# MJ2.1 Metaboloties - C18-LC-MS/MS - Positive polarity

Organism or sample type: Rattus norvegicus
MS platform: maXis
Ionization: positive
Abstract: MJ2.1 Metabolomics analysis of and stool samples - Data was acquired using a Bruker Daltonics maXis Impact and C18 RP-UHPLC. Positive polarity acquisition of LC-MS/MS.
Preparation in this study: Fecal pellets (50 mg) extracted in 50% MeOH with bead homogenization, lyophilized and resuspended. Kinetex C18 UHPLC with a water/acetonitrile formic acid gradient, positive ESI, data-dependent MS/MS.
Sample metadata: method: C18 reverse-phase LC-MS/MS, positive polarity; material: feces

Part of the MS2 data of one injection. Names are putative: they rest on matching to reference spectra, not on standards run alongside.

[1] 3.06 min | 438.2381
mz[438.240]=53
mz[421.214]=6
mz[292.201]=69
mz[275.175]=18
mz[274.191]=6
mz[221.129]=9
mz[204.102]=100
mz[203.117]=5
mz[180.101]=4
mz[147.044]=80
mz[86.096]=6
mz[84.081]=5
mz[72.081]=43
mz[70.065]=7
C25H31N3O4, [M+H]+: Dicoumaroyl Spermidine or an isomer (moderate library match). O=C(C=Cc1ccc(O)cc1)NCCCCNCCCNC(=O)C=Cc1ccc(O)cc1.
Peak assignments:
- 72.081 C4H10N+
- 147.044 C9H7O2+
- 203.117 C12H15N2O+
- 204.102 C12H14NO2+
- 221.129 C12H17N2O2+
- 274.191 C16H24N3O+ loss of C9H8O3
- 275.175 C16H23N2O2+ loss of C9H9NO2
- 292.201 C16H26N3O2+ loss of C9H6O2
- 438.240 C25H32N3O4+ precursor

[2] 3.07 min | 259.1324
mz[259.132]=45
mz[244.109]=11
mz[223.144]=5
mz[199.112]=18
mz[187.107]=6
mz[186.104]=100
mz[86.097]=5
The ion is C16H19O3+.
Peak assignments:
- 186.104 C13H14O+•
- 199.112 C14H15O+ loss of C2H4O2
- 244.109 C15H16O3+•
- 259.132 C16H19O3+ precursor

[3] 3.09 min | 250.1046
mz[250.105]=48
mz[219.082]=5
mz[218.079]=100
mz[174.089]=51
Ion C11H17NNaO4+, likely [M+Na]+ of C11H17NO4; structure open.
Peak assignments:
- 174.089 C9H13NNaO+ loss of C2H4O3
- 218.079 C10H13NNaO3+ loss of CH4O
- 250.105 C11H17NNaO4+ precursor

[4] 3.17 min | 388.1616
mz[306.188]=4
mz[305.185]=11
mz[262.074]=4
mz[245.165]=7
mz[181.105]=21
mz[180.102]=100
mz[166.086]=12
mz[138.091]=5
Not annotated.

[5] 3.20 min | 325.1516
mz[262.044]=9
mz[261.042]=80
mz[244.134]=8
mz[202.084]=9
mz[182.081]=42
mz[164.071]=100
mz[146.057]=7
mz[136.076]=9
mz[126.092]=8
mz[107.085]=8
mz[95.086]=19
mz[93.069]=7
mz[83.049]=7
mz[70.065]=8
The ion is C17H22N2NaO3+. Another ion of the same compound would help confirm this.
Peak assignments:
- 70.065 C4H8N+
- 83.049 C5H7O+
- 93.069 C7H9+
- 95.086 C7H11+
- 107.085 C8H11+
- 126.092 C7H12NO+ loss of C10H10NNaO2
- 136.076 C8H10NO+ loss of C9H12NNaO2
- 146.057 C7H9NNaO+ loss of C10H13NO2
- 164.071 C9H10NO2+ loss of C8H12NNaO
- 182.081 C9H12NO3+ loss of C8H10NNa
- 202.084 C10H13NNaO2+ loss of C7H9NO
- 244.134 C15H18NO2+ loss of C2H4NNaO

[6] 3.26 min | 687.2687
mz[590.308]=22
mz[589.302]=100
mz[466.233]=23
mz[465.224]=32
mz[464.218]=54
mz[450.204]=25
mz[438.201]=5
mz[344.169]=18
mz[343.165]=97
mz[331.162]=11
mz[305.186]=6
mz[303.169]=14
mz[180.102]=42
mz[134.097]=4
No annotation.

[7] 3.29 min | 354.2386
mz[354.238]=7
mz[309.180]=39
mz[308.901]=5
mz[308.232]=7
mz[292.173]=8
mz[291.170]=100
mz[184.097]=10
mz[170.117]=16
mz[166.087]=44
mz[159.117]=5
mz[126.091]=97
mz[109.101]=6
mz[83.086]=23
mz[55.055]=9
The ion is C18H32N3O4+.
Peak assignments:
- 55.055 C4H7+
- 83.086 C6H11+
- 109.101 C8H13+
- 126.091 C7H12NO+
- 159.117 C12H15+ loss of C6H17N3O4
- 166.087 C9H12NO2+ loss of C9H20N2O2
- 170.117 C9H16NO2+ loss of C9H16N2O2
- 184.097 C9H14NO3+ loss of C9H18N2O
- 291.170 C16H23N2O3+ loss of C2H9NO
- 308.232 C17H30N3O2+ loss of CH2O2
- 309.180 C16H25N2O4+ loss of C2H7N
- 354.238 C18H32N3O4+ precursor

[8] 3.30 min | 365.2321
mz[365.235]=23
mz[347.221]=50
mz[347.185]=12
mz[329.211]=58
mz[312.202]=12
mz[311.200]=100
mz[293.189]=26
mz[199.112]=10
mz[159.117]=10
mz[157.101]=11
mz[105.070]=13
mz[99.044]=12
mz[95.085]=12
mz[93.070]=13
The ion is C21H33O5+.
Peak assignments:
- 93.070 C7H9+
- 95.085 C7H11+
- 99.044 C5H7O2+
- 105.070 C8H9+
- 157.101 C12H13+
- 159.117 C12H15+
- 199.112 C14H15O+ loss of C7H18O4
- 293.189 C21H25O+ loss of H8O4
- 311.200 C21H27O2+ loss of 3 H2O
- 329.211 C21H29O3+ loss of 2 H2O
- 347.221 C21H31O4+ loss of H2O
- 365.235 C21H33O5+ precursor

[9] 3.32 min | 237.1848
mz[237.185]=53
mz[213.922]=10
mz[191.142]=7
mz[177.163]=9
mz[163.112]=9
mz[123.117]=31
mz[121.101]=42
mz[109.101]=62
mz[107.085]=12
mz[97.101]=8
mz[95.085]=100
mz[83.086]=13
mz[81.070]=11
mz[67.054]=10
The ion is C15H25O2+.
Peak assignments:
- 67.054 C5H7+ loss of C10H18O2
- 81.070 C6H9+ loss of C9H16O2
- 83.086 C6H11+ loss of C9H14O2
- 95.085 C7H11+ loss of C8H14O2
- 97.101 C7H13+ loss of C8H12O2
- 107.085 C8H11+ loss of C7H14O2
- 109.101 C8H13+ loss of C7H12O2
- 121.101 C9H13+ loss of C6H12O2
- 123.117 C9H15+ loss of C6H10O2
- 163.112 C11H15O+ loss of C4H10O
- 177.163 C13H21+ loss of C2H4O2
- 191.142 C13H19O+ loss of C2H6O
- 237.185 C15H25O2+ precursor

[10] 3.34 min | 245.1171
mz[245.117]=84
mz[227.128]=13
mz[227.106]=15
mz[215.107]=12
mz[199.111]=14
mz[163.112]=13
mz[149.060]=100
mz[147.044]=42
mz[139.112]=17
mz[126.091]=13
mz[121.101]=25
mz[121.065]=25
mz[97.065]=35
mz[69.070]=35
The ion is C15H17O3+.
Peak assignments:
- 69.070 C5H9+ loss of C10H8O3
- 97.065 C6H9O+ loss of C9H8O2
- 121.065 C8H9O+ loss of C7H8O2
- 121.101 C9H13+ loss of C6H4O3
- 147.044 C9H7O2+ loss of C6H10O
- 149.060 C9H9O2+ loss of C6H8O
- 163.112 C11H15O+ loss of C4H2O2
- 199.111 C14H15O+ loss of CH2O2
- 215.107 C14H15O2+ loss of CH2O
- 227.106 C15H15O2+ loss of H2O
- 245.117 C15H17O3+ precursor

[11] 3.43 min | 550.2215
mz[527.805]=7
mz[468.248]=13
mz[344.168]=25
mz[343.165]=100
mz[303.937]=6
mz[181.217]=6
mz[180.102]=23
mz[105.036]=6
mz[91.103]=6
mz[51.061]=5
Unknown.

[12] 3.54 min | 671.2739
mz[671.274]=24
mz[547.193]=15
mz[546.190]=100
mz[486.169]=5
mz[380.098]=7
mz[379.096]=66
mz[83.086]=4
No confident match or formula.

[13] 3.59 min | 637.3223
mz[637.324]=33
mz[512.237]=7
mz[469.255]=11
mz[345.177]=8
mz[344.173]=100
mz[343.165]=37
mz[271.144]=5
The ion is C34H45N4O8+. Another ion of the same compound would help confirm this.
Peak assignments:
- 271.144 C16H19N2O2+
- 343.165 C19H23N2O4+
- 344.173 C19H24N2O4+•
- 469.255 C23H37N2O8+ loss of C11H8N2
- 512.237 C27H34N3O7+ loss of C7H11NO
- 637.324 C34H45N4O8+ precursor

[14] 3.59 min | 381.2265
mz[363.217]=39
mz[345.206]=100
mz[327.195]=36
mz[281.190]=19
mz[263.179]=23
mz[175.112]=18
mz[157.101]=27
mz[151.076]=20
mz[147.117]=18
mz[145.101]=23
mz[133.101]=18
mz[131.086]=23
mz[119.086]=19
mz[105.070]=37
Tentative composition C21H33O6+. Likely class: Steroids and steroid derivatives.
Peak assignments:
- 105.070 C8H9+
- 119.086 C9H11+
- 131.086 C10H11+
- 133.101 C10H13+
- 145.101 C11H13+
- 147.117 C11H15+
- 151.076 C9H11O2+
- 157.101 C12H13+
- 175.112 C12H15O+
- 263.179 C20H23+ loss of CH10O6
- 281.190 C20H25O+ loss of CH8O5
- 327.195 C21H27O3+ loss of 3 H2O
- 345.206 C21H29O4+ loss of 2 H2O
- 363.217 C21H31O5+ loss of H2O

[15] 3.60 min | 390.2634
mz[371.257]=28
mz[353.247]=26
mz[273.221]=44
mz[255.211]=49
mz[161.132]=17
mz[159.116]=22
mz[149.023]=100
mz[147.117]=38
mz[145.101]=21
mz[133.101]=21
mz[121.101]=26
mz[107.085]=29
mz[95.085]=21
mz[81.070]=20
The ion is C23H36NO4+.
Peak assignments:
- 81.070 C6H9+
- 95.085 C7H11+
- 107.085 C8H11+
- 121.101 C9H13+
- 133.101 C10H13+
- 145.101 C11H13+
- 147.117 C11H15+
- 149.023 C8H5O3+
- 159.116 C12H15+
- 161.132 C12H17+
- 255.211 C19H27+ loss of C4H9NO4
- 273.221 C19H29O+ loss of C4H7NO3

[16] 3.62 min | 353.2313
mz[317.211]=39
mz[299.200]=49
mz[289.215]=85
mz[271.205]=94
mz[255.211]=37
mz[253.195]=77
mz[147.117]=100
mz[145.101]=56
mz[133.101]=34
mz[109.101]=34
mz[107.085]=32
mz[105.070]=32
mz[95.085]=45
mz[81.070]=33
The ion is C20H33O5+.
Peak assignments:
- 81.070 C6H9+
- 95.085 C7H11+
- 105.070 C8H9+
- 107.085 C8H11+
- 109.101 C8H13+
- 133.101 C10H13+
- 145.101 C11H13+
- 147.117 C11H15+
- 253.195 C19H25+ loss of CH8O5
- 255.211 C19H27+ loss of CH6O5
- 271.205 C19H27O+ loss of CH6O4
- 289.215 C19H29O2+ loss of CH2O2 + H2O
- 299.200 C20H27O2+ loss of 3 H2O
- 317.211 C20H29O3+ loss of 2 H2O

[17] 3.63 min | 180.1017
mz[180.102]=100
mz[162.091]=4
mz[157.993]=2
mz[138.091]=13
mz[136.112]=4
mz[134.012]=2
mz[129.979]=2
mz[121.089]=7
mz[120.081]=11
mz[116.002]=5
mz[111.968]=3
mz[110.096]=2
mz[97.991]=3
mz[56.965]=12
The ion is C10H14NO2+.
Peak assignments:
- 110.096 C7H12N+ loss of C3H2O2
- 120.081 C8H10N+ loss of C2H4O2
- 121.089 C8H11N+•
- 136.112 C9H14N+ loss of CO2
- 138.091 C8H12NO+ loss of C2H2O
- 162.091 C10H12NO+ loss of H2O
- 180.102 C10H14NO2+ precursor

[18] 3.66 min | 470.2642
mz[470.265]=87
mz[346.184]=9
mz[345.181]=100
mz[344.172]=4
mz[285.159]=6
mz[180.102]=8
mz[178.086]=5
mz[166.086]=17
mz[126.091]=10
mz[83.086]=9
The ion is C26H36N3O5+. Possibly formed in the source.
Peak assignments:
- 83.086 C6H11+
- 126.091 C7H12NO+
- 166.086 C9H12NO2+
- 178.086 C10H12NO2+
- 180.102 C10H14NO2+
- 285.159 C17H21N2O2+ loss of C9H15NO3
- 345.181 C19H25N2O4+ loss of C7H11NO
- 470.265 C26H36N3O5+ precursor

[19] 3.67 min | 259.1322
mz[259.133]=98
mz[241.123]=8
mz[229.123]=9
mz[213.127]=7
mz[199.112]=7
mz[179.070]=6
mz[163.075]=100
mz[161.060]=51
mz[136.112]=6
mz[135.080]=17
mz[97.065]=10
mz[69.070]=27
The ion is C16H19O3+.
Peak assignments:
- 69.070 C5H9+ loss of C11H10O3
- 97.065 C6H9O+ loss of C10H10O2
- 135.080 C9H11O+ loss of C7H8O2
- 161.060 C10H9O2+ loss of C6H10O
- 163.075 C10H11O2+ loss of C6H8O
- 179.070 C10H11O3+ loss of C6H8
- 199.112 C14H15O+ loss of C2H4O2
- 213.127 C15H17O+ loss of CH2O2
- 229.123 C15H17O2+ loss of CH2O
- 241.123 C16H17O2+ loss of H2O
- 259.133 C16H19O3+ precursor

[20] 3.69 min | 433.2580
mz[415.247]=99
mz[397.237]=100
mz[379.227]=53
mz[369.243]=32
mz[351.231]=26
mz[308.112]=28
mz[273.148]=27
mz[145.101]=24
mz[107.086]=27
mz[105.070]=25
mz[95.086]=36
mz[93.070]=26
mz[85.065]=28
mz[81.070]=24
The ion is C25H37O6+.
Ranked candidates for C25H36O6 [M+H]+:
- Erinacine E, CC(C)C1=C2C3CC=C4C(O)C5(O)COC6OC(C4C6(O)C5O)C3(C)CCC2(C)CC1 0.10
- something else 0.90
Peak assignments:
- 81.070 C6H9+
- 85.065 C5H9O+
- 93.070 C7H9+
- 95.086 C7H11+
- 105.070 C8H9+
- 107.086 C8H11+
- 145.101 C11H13+
- 273.148 C17H21O3+ loss of C8H16O3
- 351.231 C24H31O2+ loss of CH6O4
- 369.243 C24H33O3+ loss of CH2O2 + H2O
- 379.227 C25H31O3+ loss of 3 H2O
- 397.237 C25H33O4+ loss of 2 H2O
- 415.247 C25H35O5+ loss of H2O

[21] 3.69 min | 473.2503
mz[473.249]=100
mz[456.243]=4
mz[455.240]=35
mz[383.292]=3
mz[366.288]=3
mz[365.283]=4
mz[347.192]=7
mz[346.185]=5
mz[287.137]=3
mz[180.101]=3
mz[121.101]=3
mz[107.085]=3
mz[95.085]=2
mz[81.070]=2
Ion C25H38NaO7+, likely [M+Na]+ of C25H38O7; structure open.
Peak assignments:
- 81.070 C6H9+
- 95.085 C7H11+
- 107.085 C8H11+
- 121.101 C9H13+
- 455.240 C25H36NaO6+ loss of H2O
- 473.249 C25H38NaO7+ precursor

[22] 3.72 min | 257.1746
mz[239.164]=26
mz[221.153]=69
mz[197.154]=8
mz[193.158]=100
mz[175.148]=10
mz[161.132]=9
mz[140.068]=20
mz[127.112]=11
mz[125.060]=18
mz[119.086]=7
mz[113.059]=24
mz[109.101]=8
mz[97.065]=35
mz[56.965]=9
The ion is C14H25O4+.
Peak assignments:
- 97.065 C6H9O+ loss of C8H16O3
- 109.101 C8H13+ loss of C6H12O4
- 113.059 C6H9O2+ loss of C8H16O2
- 119.086 C9H11+ loss of C5H14O4
- 125.060 C7H9O2+ loss of C7H16O2
- 127.112 C8H15O+ loss of C6H10O3
- 161.132 C12H17+ loss of C2H8O4
- 175.148 C13H19+ loss of CH6O4
- 193.158 C13H21O+ loss of CH2O2 + H2O
- 197.154 C12H21O2+ loss of C2H4O2
- 221.153 C14H21O2+ loss of 2 H2O
- 239.164 C14H23O3+ loss of H2O

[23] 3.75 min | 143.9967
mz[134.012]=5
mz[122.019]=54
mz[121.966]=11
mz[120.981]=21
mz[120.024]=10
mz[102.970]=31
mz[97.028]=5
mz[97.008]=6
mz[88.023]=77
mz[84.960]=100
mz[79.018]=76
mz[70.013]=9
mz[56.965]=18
Unassigned.

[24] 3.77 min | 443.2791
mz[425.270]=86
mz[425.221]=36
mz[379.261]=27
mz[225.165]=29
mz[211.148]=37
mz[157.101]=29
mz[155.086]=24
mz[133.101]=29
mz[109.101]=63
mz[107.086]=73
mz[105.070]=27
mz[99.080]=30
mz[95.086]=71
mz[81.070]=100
The ion is C27H39O5+.
Peak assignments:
- 81.070 C6H9+
- 95.086 C7H11+
- 99.080 C6H11O+
- 105.070 C8H9+
- 107.086 C8H11+
- 109.101 C8H13+
- 133.101 C10H13+
- 155.086 C12H11+
- 157.101 C12H13+
- 211.148 C16H19+
- 379.261 C26H35O2+ loss of CH2O2 + H2O
- 425.270 C27H37O4+ loss of H2O

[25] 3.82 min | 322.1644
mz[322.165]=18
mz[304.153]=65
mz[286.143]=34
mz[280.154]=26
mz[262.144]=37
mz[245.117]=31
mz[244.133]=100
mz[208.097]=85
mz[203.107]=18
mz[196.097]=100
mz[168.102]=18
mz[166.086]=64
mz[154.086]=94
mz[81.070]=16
Ion C17H24NO5+, likely [M+H]+ of C17H23NO5; structure open.
Peak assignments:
- 81.070 C6H9+
- 154.086 C8H12NO2+ loss of C9H12O3
- 166.086 C9H12NO2+ loss of C8H12O3
- 168.102 C9H14NO2+ loss of C8H10O3
- 196.097 C10H14NO3+ loss of C7H10O2
- 203.107 C13H15O2+ loss of C4H9NO3
- 208.097 C11H14NO3+ loss of C6H10O2
- 244.133 C15H18NO2+ loss of C2H6O3
- 245.117 C15H17O3+ loss of C2H7NO2
- 262.144 C15H20NO3+ loss of C2H4O2
- 280.154 C15H22NO4+ loss of C2H2O
- 286.143 C17H20NO3+ loss of 2 H2O
- 304.153 C17H22NO4+ loss of H2O
- 322.165 C17H24NO5+ precursor

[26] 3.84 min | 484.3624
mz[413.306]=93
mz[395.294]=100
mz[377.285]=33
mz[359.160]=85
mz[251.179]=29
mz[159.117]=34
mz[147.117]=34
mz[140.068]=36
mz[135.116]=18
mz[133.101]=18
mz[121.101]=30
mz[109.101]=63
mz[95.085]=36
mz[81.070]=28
Ion C27H50NO6+, likely [M+NH4]+ of C27H46O6; structure open. Likely class: Steroids and steroid derivatives.
Peak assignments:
- 81.070 C6H9+
- 95.085 C7H11+
- 109.101 C8H13+
- 121.101 C9H13+
- 133.101 C10H13+
- 135.116 C10H15+
- 147.117 C11H15+
- 159.117 C12H15+
- 251.179 C19H23+
- 395.294 C27H39O2+ loss of H11NO4
- 413.306 C27H41O3+ loss of H9NO3

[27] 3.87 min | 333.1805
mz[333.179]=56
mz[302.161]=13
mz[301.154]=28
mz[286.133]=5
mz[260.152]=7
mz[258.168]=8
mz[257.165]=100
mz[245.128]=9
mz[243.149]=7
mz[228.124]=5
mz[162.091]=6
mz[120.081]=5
Ion C18H25N2O4+, likely [M+H]+ of C18H24N2O4; structure open.
Peak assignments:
- 120.081 C8H10N+
- 162.091 C10H12NO+ loss of C8H13NO3
- 228.124 C11H18NO4+ loss of C7H7N
- 243.149 C15H19N2O+ loss of C3H6O3
- 245.128 C14H17N2O2+ loss of C4H8O2
- 257.165 C16H21N2O+ loss of C2H4O3
- 301.154 C17H21N2O3+ loss of CH4O
- 302.161 C17H22N2O3+•
- 333.179 C18H25N2O4+ precursor

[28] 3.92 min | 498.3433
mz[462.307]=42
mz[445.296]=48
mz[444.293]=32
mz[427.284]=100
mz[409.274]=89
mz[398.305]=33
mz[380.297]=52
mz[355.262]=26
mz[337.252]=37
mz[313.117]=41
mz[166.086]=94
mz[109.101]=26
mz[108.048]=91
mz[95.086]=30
The ion is C27H48NO7+.
Peak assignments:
- 95.086 C7H11+
- 109.101 C8H13+
- 166.086 C9H12NO2+
- 337.252 C24H33O+ loss of C3H15NO6
- 355.262 C24H35O2+ loss of C3H13NO5
- 398.305 C26H40NO2+ loss of CH8O5
- 409.274 C27H37O3+ loss of H11NO4
- 427.284 C27H39O4+ loss of H9NO3
- 445.296 C27H41O5+ loss of 2 H2O + NH3

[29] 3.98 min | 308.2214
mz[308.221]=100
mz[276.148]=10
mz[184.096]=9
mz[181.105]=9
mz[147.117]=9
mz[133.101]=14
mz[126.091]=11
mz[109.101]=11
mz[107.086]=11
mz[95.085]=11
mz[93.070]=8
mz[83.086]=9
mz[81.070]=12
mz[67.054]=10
The ion is C18H30NO3+.
Peak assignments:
- 67.054 C5H7+
- 81.070 C6H9+
- 83.086 C6H11+
- 93.070 C7H9+
- 95.085 C7H11+
- 107.086 C8H11+
- 109.101 C8H13+ loss of C10H17NO3
- 126.091 C7H12NO+ loss of C11H18O2
- 133.101 C10H13+ loss of C8H17NO3
- 147.117 C11H15+ loss of C7H15NO3
- 184.096 C9H14NO3+ loss of C9H16
- 308.221 C18H30NO3+ precursor

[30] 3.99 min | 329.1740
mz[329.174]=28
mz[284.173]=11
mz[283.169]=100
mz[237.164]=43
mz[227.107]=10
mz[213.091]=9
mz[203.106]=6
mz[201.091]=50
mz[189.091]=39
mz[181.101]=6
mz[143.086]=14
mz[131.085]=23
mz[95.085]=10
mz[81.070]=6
The ion is C20H25O4+.
Peak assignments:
- 81.070 C6H9+
- 95.085 C7H11+
- 131.085 C10H11+ loss of C10H14O4
- 143.086 C11H11+ loss of C9H14O4
- 181.101 C14H13+ loss of C6H12O4
- 189.091 C12H13O2+ loss of C8H12O2
- 201.091 C13H13O2+ loss of C7H12O2
- 203.106 C13H15O2+ loss of C7H10O2
- 213.091 C14H13O2+ loss of C6H12O2
- 227.107 C15H15O2+ loss of C5H10O2
- 237.164 C18H21+ loss of C2H4O4
- 283.169 C19H23O2+ loss of CH2O2
- 329.174 C20H25O4+ precursor

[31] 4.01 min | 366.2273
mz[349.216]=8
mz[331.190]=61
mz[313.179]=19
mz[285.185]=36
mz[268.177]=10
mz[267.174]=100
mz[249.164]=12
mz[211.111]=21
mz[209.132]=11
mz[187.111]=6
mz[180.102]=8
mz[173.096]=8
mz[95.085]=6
Ion C20H32NO5+, likely [M+NH4]+ of C20H28O5; structure open. Likely class: Prenol lipids.
Peak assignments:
- 95.085 C7H11+
- 173.096 C12H13O+ loss of C8H19NO4
- 180.102 C10H14NO2+ loss of C10H18O3
- 187.111 C13H15O+ loss of C7H17NO4
- 249.164 C19H21+ loss of CH11NO5
- 267.174 C19H23O+ loss of CH9NO4
- 285.185 C19H25O2+ loss of CH7NO3
- 313.179 C20H25O3+ loss of 2 H2O + NH3
- 331.190 C20H27O4+ loss of H2O + NH3

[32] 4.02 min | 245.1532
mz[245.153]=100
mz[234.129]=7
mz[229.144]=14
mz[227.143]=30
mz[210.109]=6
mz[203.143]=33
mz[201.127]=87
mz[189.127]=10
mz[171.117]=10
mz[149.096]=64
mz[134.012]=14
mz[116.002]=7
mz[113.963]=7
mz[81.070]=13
The ion is C16H21O2+.
Peak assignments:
- 81.070 C6H9+ loss of C10H12O2
- 149.096 C10H13O+ loss of C6H8O
- 171.117 C13H15+ loss of C3H6O2
- 189.127 C13H17O+ loss of C3H4O
- 201.127 C14H17O+ loss of C2H4O
- 203.143 C14H19O+ loss of C2H2O
- 227.143 C16H19O+ loss of H2O
- 245.153 C16H21O2+ precursor

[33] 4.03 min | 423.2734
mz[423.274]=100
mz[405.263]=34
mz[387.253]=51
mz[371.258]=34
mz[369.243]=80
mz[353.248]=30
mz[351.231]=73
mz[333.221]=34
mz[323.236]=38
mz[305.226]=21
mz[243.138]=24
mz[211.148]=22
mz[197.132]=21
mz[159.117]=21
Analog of 3-alpha-7-beta-12-keto (CC(CCC(=O)O)C1CCC2C3C(O)CC4CC(O)CCC4(C)C3CC(=O)C12C); mass difference +15.9949, +O. Likely C24H38O6, observed as [M+H]+. The scaffold is a hypothesis.
Peak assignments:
- 159.117 C12H15+
- 197.132 C15H17+
- 211.148 C16H19+
- 323.236 C23H31O+ loss of CH8O5
- 333.221 C24H29O+ loss of H10O5
- 351.231 C24H31O2+ loss of H8O4
- 369.243 C24H33O3+ loss of 3 H2O
- 387.253 C24H35O4+ loss of 2 H2O
- 405.263 C24H37O5+ loss of H2O
- 423.274 C24H39O6+ precursor
